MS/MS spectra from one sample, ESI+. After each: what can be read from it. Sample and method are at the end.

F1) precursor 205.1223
67.055 | 45 C5H7+; 69.071 | 48 C5H9+; 79.055 | 65 C6H7+; 81.070 | 81 C6H9+; 91.055 | 115 C7H7+; 93.070 | 99 C7H9+; 95.086 | 45 C7H11+; 105.070 | 291 C8H9+; 107.086 | 186 C8H11+; 117.070 | 123 C9H9+; 119.086 | 439 C9H11+; 123.117 | 66 C9H15+; 131.086 | 110 C10H11+; 133.101 | 78 C10H13+; 135.117 | 39; 144.093 | 58; 145.101 | 225 C11H13+; 149.060 | 47 C9H9O2+; 159.117 | 362 C12H15+; 161.132 | 307 C12H17+; 187.112 | 999 C13H15O+; 205.122 | 436 C13H17O2+ (precursor)
Assignment: Composition C13H17O2+; not identified further. Energy setting: 27.5.

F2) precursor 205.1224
67.055 | 56 C5H7+; 69.071 | 48 C5H9+; 79.055 | 67 C6H7+; 81.071 | 86 C6H9+; 91.055 | 114 C7H7+; 93.070 | 128 C7H9+; 95.086 | 52 C7H11+; 105.070 | 284 C8H9+; 107.086 | 218 C8H11+; 117.070 | 140 C9H9+; 119.086 | 398 C9H11+; 129.070 | 40 C10H9+; 131.086 | 113 C10H11+; 133.101 | 71 C10H13+; 144.094 | 68; 145.101 | 235 C11H13+; 149.060 | 43 C9H9O2+; 149.133 | 40 C11H17+; 159.117 | 387 C12H15+; 161.133 | 257 C12H17+; 187.112 | 999 C13H15O+; 205.122 | 393 C13H17O2+ (precursor)
Assignment: Composition C13H17O2+; not identified further. Energy setting: 27.5.

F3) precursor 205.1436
57.071 | 126 C4H9+; 67.055 | 145 C5H7+; 69.034 | 151 C4H5O+; 69.071 | 182 C5H9+; 71.050 | 215 C4H7O+; 79.055 | 188 C6H7+; 81.071 | 999 C6H9+; 85.029 | 159 C4H5O2+; 93.070 | 220 C7H9+; 95.086 | 128 C7H11+; 97.029 | 378 C5H5O2+; 105.070 | 112 C8H9+; 107.086 | 226 C8H11+; 109.029 | 251; 109.102 | 266 C8H13+; 121.101 | 151 C9H13+; 123.117 | 333 C9H15+; 127.039 | 119; 133.101 | 130 C10H13+; 149.023 | 661; 151.112 | 242 C10H15O+; 169.123 | 127 C10H17O2+
Assignment: Likely formula C10H20O4 ([M+H]+, ion C10H21O4+). Energy setting: 27.5.

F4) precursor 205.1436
55.055 | 149 C4H7+; 57.071 | 54 C4H9+; 67.055 | 470 C5H7+; 69.071 | 37; 79.055 | 38; 81.071 | 999 C6H9+; 85.065 | 33; 91.055 | 40 C7H7+; 93.070 | 30; 95.086 | 41 C7H11+; 97.029 | 68 C5H5O2+; 97.102 | 37; 105.070 | 35; 109.029 | 45; 121.029 | 35; 123.117 | 602 C9H15+; 141.127 | 185 C9H17O+; 145.102 | 34; 147.117 | 53; 149.023 | 211; 159.138 | 45 C9H19O2+; 163.076 | 38
Assignment: Likely formula C10H20O4 ([M+H]+, ion C10H21O4+). Energy setting: 27.5.
Structure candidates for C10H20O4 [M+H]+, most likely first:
- 2,10-dihydroxydecanoic acid, O=C(O)C(O)CCCCCCCCO 0.15
- other 0.85

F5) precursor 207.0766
56.966 | 22; 67.055 | 23 C5H7+; 69.034 | 24 C4H5O+; 79.055 | 62 C6H7+; 85.029 | 32 C4H5O2+; 91.055 | 53 C7H7+; 95.086 | 21 C7H11+; 105.070 | 58 C8H9+; 106.066 | 106 C7H8N+; 119.086 | 85 C9H11+; 127.039 | 129 C6H7O3+; 129.070 | 24; 133.076 | 120 C8H9N2+; 133.101 | 23; 143.086 | 32; 147.081 | 80; 161.096 | 31; 182.997 | 30; 189.066 | 178 C10H9N2O2+; 189.090 | 23; 201.007 | 106; 207.077 | 999 C10H11N2O3+ (precursor)
Assignment: Likely formula C10H10N2O3 ([M+H]+, ion C10H11N2O3+). Energy setting: 27.5.

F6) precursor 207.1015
69.034 | 140; 79.055 | 136 C6H7+; 81.071 | 153 C6H9+; 91.055 | 320 C7H7+; 93.070 | 269 C7H9+; 95.050 | 98 C6H7O+; 95.086 | 191 C7H11+; 105.070 | 478 C8H9+; 107.086 | 170 C8H11+; 119.086 | 999 C9H11+; 121.101 | 89 C9H13+; 123.081 | 210 C8H11O+; 133.065 | 91 C9H9O+; 133.101 | 680 C10H13+; 143.086 | 108 C11H11+; 147.080 | 801 C10H11O+; 147.117 | 168; 161.096 | 355 C11H13O+; 165.091 | 154; 189.091 | 265; 189.127 | 94; 207.101 | 757 C12H15O3+ (precursor)
Assignment: Level 3: related to the [M+H]+ ion of Eremofortin B, CC(C)=C1CC2(C)C(=CC1=O)C1OC1C(O)C2C, with -C3H6 (-42.0470 Da). (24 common, 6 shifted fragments) Ion C12H15O3+, neutral C12H14O3. The scaffold is a hypothesis. Energy setting: 27.5.

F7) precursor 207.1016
55.055 | 102 C4H7+; 69.034 | 141 C4H5O+; 79.055 | 157 C6H7+; 91.055 | 588 C7H7+; 93.070 | 107 C7H9+; 105.070 | 601 C8H9+; 107.086 | 107 C8H11+; 117.070 | 109 C9H9+; 119.049 | 124 C8H7O+; 119.086 | 951 C9H11+; 123.081 | 118 C8H11O+; 128.062 | 109 C10H8+•; 129.070 | 181 C10H9+; 133.101 | 458 C10H13+; 137.096 | 104 C9H13O+; 143.086 | 403 C11H11+; 147.080 | 934 C10H11O+; 161.096 | 499 C11H13O+; 165.091 | 147 C10H13O2+; 179.107 | 120 C11H15O2+; 189.091 | 213 C12H13O2+; 207.102 | 999 C12H15O3+ (precursor)
Assignment: Composition C12H15O3+; not identified further. Energy setting: 27.5.

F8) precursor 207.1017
67.055 | 158; 69.034 | 213; 81.071 | 189 C6H9+; 91.055 | 331 C7H7+; 93.070 | 237 C7H9+; 95.050 | 121 C6H7O+; 95.086 | 287 C7H11+; 105.070 | 563 C8H9+; 107.086 | 230 C8H11+; 109.102 | 130; 119.086 | 913 C9H11+; 123.081 | 382 C8H11O+; 133.101 | 915 C10H13+; 137.096 | 117 C9H13O+; 143.086 | 211 C11H11+; 147.081 | 518 C10H11O+; 151.112 | 136 C10H15O+; 161.096 | 828 C11H13O+; 165.091 | 261; 179.107 | 354 C11H15O2+; 189.091 | 554; 207.102 | 999 C12H15O3+ (precursor)
Assignment: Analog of Eremofortin B (CC(C)=C1CC2(C)C(=CC1=O)C1OC1C(O)C2C); mass difference -42.0470, -C3H6. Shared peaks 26, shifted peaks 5. Formula C12H14O3, [M+H]+. The link is tentative. Energy setting: 27.5.

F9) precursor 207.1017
55.055 | 110 C4H7+; 67.055 | 123 C5H7+; 69.034 | 127 C4H5O+; 79.055 | 139 C6H7+; 91.055 | 535 C7H7+; 93.071 | 113 C7H9+; 105.070 | 519 C8H9+; 107.050 | 105 C7H7O+; 107.086 | 96 C8H11+; 117.070 | 106 C9H9+; 119.050 | 124 C8H7O+; 119.086 | 999 C9H11+; 128.062 | 119 C10H8+•; 129.070 | 223 C10H9+; 133.101 | 395 C10H13+; 143.086 | 410 C11H11+; 147.081 | 909 C10H11O+; 161.096 | 465 C11H13O+; 165.091 | 147 C10H13O2+; 179.107 | 136 C11H15O2+; 189.091 | 195 C12H13O2+; 207.102 | 941 C12H15O3+ (precursor)
Assignment: Composition C12H15O3+; not identified further. Energy setting: 27.5.

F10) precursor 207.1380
79.055 | 39; 81.071 | 137 C6H9+; 85.029 | 999 C4H5O2+; 91.055 | 71 C7H7+; 93.071 | 47 C7H9+; 105.070 | 179 C8H9+; 107.086 | 82 C8H11+; 109.065 | 69 C7H9O+; 109.102 | 127 C8H13+; 119.086 | 161 C9H11+; 121.101 | 100 C9H13+; 123.081 | 54 C8H11O+; 123.117 | 547 C9H15+; 125.060 | 68 C7H9O2+; 131.086 | 40 C10H11+; 145.101 | 88 C11H13+; 147.081 | 63 C10H11O+; 147.117 | 182 C11H15+; 149.096 | 133 C10H13O+; 151.075 | 46 C9H11O2+; 189.127 | 134 C13H17O+; 207.138 | 481 C13H19O2+ (precursor)
Assignment: Composition C13H19O2+; not identified further. Energy setting: 27.5.

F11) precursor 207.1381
67.055 | 57 C5H7+; 81.071 | 153 C6H9+; 85.029 | 999 C4H5O2+; 91.055 | 102 C7H7+; 93.071 | 64 C7H9+; 95.086 | 62 C7H11+; 105.070 | 192 C8H9+; 107.086 | 86 C8H11+; 109.065 | 58 C7H9O+; 109.102 | 129 C8H13+; 119.086 | 235 C9H11+; 121.102 | 120 C9H13+; 123.081 | 55 C8H11O+; 123.117 | 571 C9H15+; 125.060 | 88 C7H9O2+; 145.101 | 99 C11H13+; 147.081 | 103 C10H11O+; 147.117 | 244 C11H15+; 149.096 | 118 C10H13O+; 151.076 | 57 C9H11O2+; 189.127 | 131 C13H17O+; 207.138 | 500 C13H19O2+ (precursor)
Assignment: Composition C13H19O2+; not identified further. Energy setting: 27.5.

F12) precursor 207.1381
55.055 | 73 C4H7+; 67.055 | 106 C5H7+; 69.071 | 147 C5H9+; 79.055 | 109 C6H7+; 81.071 | 170 C6H9+; 91.055 | 185 C7H7+; 93.070 | 172 C7H9+; 95.086 | 151 C7H11+; 105.070 | 475 C8H9+; 107.086 | 354 C8H11+; 111.044 | 124 C6H7O2+; 119.086 | 369 C9H11+; 121.101 | 124 C9H13+; 123.081 | 113 C8H11O+; 133.065 | 71 C9H9O+; 133.101 | 111 C10H13+; 145.101 | 103 C11H13+; 147.117 | 999 C11H15+; 151.075 | 111 C9H11O2+; 161.133 | 342 C12H17+; 189.128 | 276 C13H17O+; 207.138 | 493 C13H19O2+ (precursor)
Assignment: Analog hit: 5-(6-Methyl-6-hydroxyheptyl)furan-2(5H)-one | CC(C)(O)CCCCCC1C=CC(=O)O1 | [M+H-H2O]+ | delta +12.0000 | +C. 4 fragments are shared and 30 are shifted. Ion formula C13H19O2+. Treat the relationship as a lead only. Energy setting: 27.5.

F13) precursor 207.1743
67.055 | 75 C5H7+; 69.071 | 116 C5H9+; 81.071 | 147 C6H9+; 83.050 | 264 C5H7O+; 91.055 | 99 C7H7+; 93.070 | 134 C7H9+; 95.086 | 227 C7H11+; 97.065 | 60 C6H9O+; 105.070 | 142 C8H9+; 107.086 | 129 C8H11+; 109.065 | 69 C7H9O+; 109.102 | 69 C8H13+; 119.086 | 127 C9H11+; 123.081 | 999 C8H11O+; 133.101 | 184 C10H13+; 137.132 | 68 C10H17+; 147.117 | 146 C11H15+; 149.133 | 61 C11H17+; 151.112 | 93 C10H15O+; 161.133 | 60 C12H17+; 189.164 | 213 C14H21+; 207.174 | 902 C14H23O+ (precursor)
Assignment: Composition C14H23O+; not identified further. Energy setting: 27.5.

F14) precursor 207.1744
67.055 | 142 C5H7+; 69.071 | 167 C5H9+; 81.071 | 249 C6H9+; 83.050 | 152 C5H7O+; 91.055 | 164 C7H7+; 93.071 | 335 C7H9+; 95.086 | 420 C7H11+; 105.070 | 361 C8H9+; 107.086 | 549 C8H11+; 109.102 | 179 C8H13+; 119.086 | 534 C9H11+; 121.102 | 160 C9H13+; 123.081 | 448 C8H11O+; 133.101 | 518 C10H13+; 135.117 | 674 C10H15+; 147.117 | 497 C11H15+; 149.132 | 153 C11H17+; 151.112 | 155 C10H15O+; 161.133 | 196 C12H17+; 163.148 | 116 C12H19+; 189.164 | 844 C14H21+; 207.175 | 999 C14H23O+ (precursor)
Assignment: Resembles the [M+H]+ spectrum of b-Caryophyllene oxide (C=C1CCC2OC2(C)CCC2C1CC2(C)C, m/z 221.1900); the precursor differs by -CH2. (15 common, 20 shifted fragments) Formula C14H22O, [M+H]+. Probably one CH2 fewer (demethylated form or lower homolog); the site is not known. Energy setting: 27.5.

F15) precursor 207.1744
67.055 | 248 C5H7+; 69.071 | 232 C5H9+; 81.071 | 413 C6H9+; 91.055 | 248 C7H7+; 93.070 | 369 C7H9+; 95.086 | 726 C7H11+; 105.070 | 414 C8H9+; 107.086 | 548 C8H11+; 109.102 | 485 C8H13+; 119.086 | 872 C9H11+; 121.101 | 261 C9H13+; 123.081 | 221 C8H11O+; 123.117 | 199 C9H15+; 125.096 | 196 C8H13O+; 133.101 | 508 C10H13+; 135.117 | 284 C10H15+; 147.117 | 476 C11H15+; 149.133 | 191 C11H17+; 151.112 | 368 C10H15O+; 161.133 | 259 C12H17+; 189.164 | 658 C14H21+; 207.174 | 999 C14H23O+ (precursor)
Assignment: Level 3: related to the [M+H]+ ion of b-Caryophyllene oxide, C=C1CCC2OC2(C)CCC2C1CC2(C)C, with -CH2 (-14.0157 Da). (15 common, 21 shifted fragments) Ion C14H23O+, neutral C14H22O. Likely change: one CH2 fewer (demethylated form or lower homolog). Energy setting: 27.5.

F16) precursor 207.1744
67.055 | 56 C5H7+; 69.071 | 102 C5H9+; 81.071 | 138 C6H9+; 83.050 | 150 C5H7O+; 91.055 | 56 C7H7+; 93.070 | 86 C7H9+; 95.086 | 173 C7H11+; 97.065 | 39; 105.070 | 129 C8H9+; 107.086 | 103 C8H11+; 109.102 | 55 C8H13+; 119.086 | 98 C9H11+; 121.102 | 50 C9H13+; 123.081 | 999 C8H11O+; 133.101 | 156 C10H13+; 137.133 | 51 C10H17+; 147.117 | 96 C11H15+; 149.133 | 40 C11H17+; 151.112 | 83 C10H15O+; 161.133 | 60 C12H17+; 189.164 | 167 C14H21+; 207.175 | 591 C14H23O+ (precursor)
Assignment: Composition C14H23O+; not identified further. Energy setting: 27.5.

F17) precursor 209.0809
55.019 | 61 C3H3O+; 55.055 | 51 C4H7+; 83.050 | 54 C5H7O+; 91.055 | 90 C7H7+; 93.070 | 75 C7H9+; 95.050 | 63 C6H7O+; 95.086 | 51 C7H11+; 103.055 | 106 C8H7+; 107.050 | 70 C7H7O+; 107.086 | 76 C8H11+; 109.065 | 57 C7H9O+; 109.102 | 49 C8H13+; 119.049 | 56 C8H7O+; 119.086 | 55 C9H11+; 121.065 | 183 C8H9O+; 121.101 | 65 C9H13+; 131.049 | 213 C9H7O+; 134.036 | 72; 149.060 | 231 C9H9O2+; 159.044 | 130 C10H7O2+; 177.055 | 999 C10H9O3+; 209.080 | 122 C11H13O4+ (precursor)
Assignment: Composition C11H13O4+; not identified further. Energy setting: 27.5.

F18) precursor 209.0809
55.019 | 668 C3H3O+; 79.055 | 155; 91.055 | 431 C7H7+; 93.034 | 122; 93.070 | 300 C7H9+; 95.050 | 193; 103.055 | 345 C8H7+; 106.042 | 344; 107.086 | 160; 121.065 | 713 C8H9O+; 121.101 | 119; 131.049 | 187 C9H7O+; 134.036 | 144 C8H6O2+•; 145.028 | 264 C9H5O2+; 148.052 | 146 C9H8O2+•; 149.060 | 889 C9H9O2+; 153.055 | 125 C8H9O3+; 163.076 | 146; 177.055 | 999 C10H9O3+; 181.086 | 207; 191.070 | 446 C11H11O3+; 209.081 | 771 C11H13O4+ (precursor)
Assignment: C11H12O4, [M+H]+: Sinapaldehyde or an isomer (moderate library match). COc1cc(C=CC=O)cc(OC)c1O. Energy setting: 27.5.

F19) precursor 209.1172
67.055 | 127 C5H7+; 79.055 | 176 C6H7+; 81.070 | 99 C6H9+; 91.055 | 293 C7H7+; 93.070 | 404 C7H9+; 95.086 | 158 C7H11+; 105.070 | 268 C8H9+; 107.086 | 249 C8H11+; 109.065 | 107 C7H9O+; 109.102 | 104 C8H13+; 119.086 | 999 C9H11+; 121.065 | 101 C8H9O+; 121.101 | 354 C9H13+; 137.096 | 126 C9H13O+; 145.101 | 242 C11H13+; 147.080 | 505 C10H11O+; 149.060 | 122 C9H9O2+; 149.096 | 106 C10H13O+; 163.112 | 140 C11H15O+; 165.091 | 519 C10H13O2+; 191.107 | 113 C12H15O2+; 209.116 | 123 C12H17O3+ (precursor)
Assignment: Composition C12H17O3+; not identified further. Energy setting: 27.5.

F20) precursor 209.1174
55.055 | 224 C4H7+; 69.071 | 226 C5H9+; 71.050 | 195 C4H7O+; 79.055 | 427 C6H7+; 81.071 | 185 C6H9+; 83.050 | 282 C5H7O+; 91.055 | 239 C7H7+; 93.071 | 429 C7H9+; 95.050 | 182 C6H7O+; 105.070 | 263 C8H9+; 107.050 | 161 C7H7O+; 107.086 | 581 C8H11+; 109.065 | 318 C7H9O+; 121.065 | 371 C8H9O+; 121.102 | 344 C9H13+; 131.086 | 999 C10H11+; 145.101 | 389 C11H13+; 149.096 | 754 C10H13O+; 163.112 | 256 C11H15O+; 167.143 | 201; 191.107 | 325 C12H15O2+; 209.118 | 615 C12H17O3+ (precursor)
Assignment: Composition C12H17O3+; not identified further. Energy setting: 27.5.

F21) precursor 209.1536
55.019 | 117 C3H3O+; 55.055 | 180 C4H7+; 67.055 | 170 C5H7+; 69.071 | 137 C5H9+; 79.055 | 118 C6H7+; 81.071 | 291 C6H9+; 83.086 | 137 C6H11+; 93.070 | 362 C7H9+; 95.050 | 141 C6H7O+; 95.086 | 573 C7H11+; 105.070 | 137 C8H9+; 107.086 | 667 C8H11+; 109.065 | 251 C7H9O+; 109.101 | 417 C8H13+; 121.101 | 349 C9H13+; 135.117 | 138 C10H15+; 149.133 | 338 C11H17+; 151.112 | 125 C10H15O+; 163.148 | 999 C12H19+; 173.133 | 192 C13H17+; 191.143 | 617 C13H19O+; 209.153 | 664 C13H21O2+ (precursor)
Assignment: Composition C13H21O2+; not identified further. Energy setting: 27.5.

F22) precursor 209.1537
55.055 | 853 C4H7+; 69.034 | 188 C4H5O+; 79.055 | 130 C6H7+; 81.071 | 176 C6H9+; 83.050 | 999 C5H7O+; 83.086 | 462 C6H11+; 93.070 | 231 C7H9+; 95.050 | 334 C6H7O+; 97.065 | 159 C6H9O+; 107.086 | 330 C8H11+; 109.065 | 347 C7H9O+; 109.102 | 326 C8H13+; 121.065 | 177 C8H9O+; 121.102 | 440 C9H13+; 131.086 | 134 C10H11+; 133.102 | 182 C10H13+; 149.060 | 159; 151.112 | 550 C10H15O+; 153.091 | 172 C9H13O2+; 167.143 | 848 C11H19O+; 191.143 | 143 C13H19O+; 209.154 | 601 C13H21O2+ (precursor)
Assignment: Composition C13H21O2+; not identified further. Energy setting: 27.5.

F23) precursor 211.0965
67.055 | 67; 81.071 | 62; 91.055 | 177 C7H7+; 93.070 | 68; 95.050 | 74 C6H7O+; 95.086 | 72; 99.081 | 56; 105.070 | 98 C8H9+; 119.049 | 136 C8H7O+; 119.086 | 88; 123.044 | 305 C7H7O2+; 123.081 | 54; 127.039 | 93 C6H7O3+; 133.101 | 80; 147.044 | 148 C9H7O2+; 147.117 | 52; 151.075 | 213 C9H11O2+; 155.034 | 313 C7H7O4+; 167.070 | 237 C9H11O3+; 170.057 | 999 C8H10O4+•; 179.070 | 784 C10H11O3+; 211.097 | 102 C11H15O4+ (precursor)
Assignment: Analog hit: 4-Allyl-2,6-dimethoxyphenol | C=CCc1cc(OC)c(O)c(OC)c1 | [M+H]+ | delta +15.9949 | +O. 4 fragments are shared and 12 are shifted. That gives C11H14O4 ([M+H]+). Suggests an extra oxygen (hydroxylated or oxidized form). The formula is firmer than the structure. Energy setting: 27.5.

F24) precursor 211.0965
67.055 | 57 C5H7+; 69.071 | 43 C5H9+; 71.050 | 155 C4H7O+; 81.034 | 44 C5H5O+; 81.071 | 58 C6H9+; 85.065 | 43 C5H9O+; 91.055 | 53 C7H7+; 93.071 | 42 C7H9+; 95.050 | 70 C6H7O+; 95.086 | 62 C7H11+; 99.081 | 261 C6H11O+; 105.070 | 68 C8H9+; 113.060 | 110 C6H9O2+; 119.086 | 38 C9H11+; 137.060 | 400 C8H9O2+; 141.055 | 39 C7H9O3+; 153.055 | 139 C8H9O3+; 165.091 | 201 C10H13O2+; 167.070 | 163 C9H11O3+; 169.050 | 149 C8H9O4+; 193.086 | 384 C11H13O3+; 211.096 | 999 C11H15O4+ (precursor)
Assignment: Likely formula C11H14O4 ([M+H]+, ion C11H15O4+). Energy setting: 27.5.

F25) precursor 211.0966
79.055 | 167 C6H7+; 91.055 | 803 C7H7+; 93.071 | 150 C7H9+; 95.050 | 218 C6H7O+; 103.055 | 151 C8H7+; 105.034 | 147 C7H5O+; 105.070 | 201 C8H9+; 107.050 | 343 C7H7O+; 109.065 | 260 C7H9O+; 119.050 | 953 C8H7O+; 121.065 | 366 C8H9O+; 123.044 | 135 C7H7O2+; 133.065 | 126 C9H9O+; 134.036 | 140 C8H6O2+•; 147.044 | 204 C9H7O2+; 149.060 | 534 C9H9O2+; 151.076 | 532 C9H11O2+; 167.071 | 999 C9H11O3+; 168.074 | 228; 179.071 | 217 C10H11O3+; 181.086 | 283 C10H13O3+; 211.096 | 391 C11H15O4+ (precursor)
Assignment: Composition C11H15O4+; not identified further. Energy setting: 27.5.

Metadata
Study organism: Solidago canadensis
Instrument: Q Exactive
Title: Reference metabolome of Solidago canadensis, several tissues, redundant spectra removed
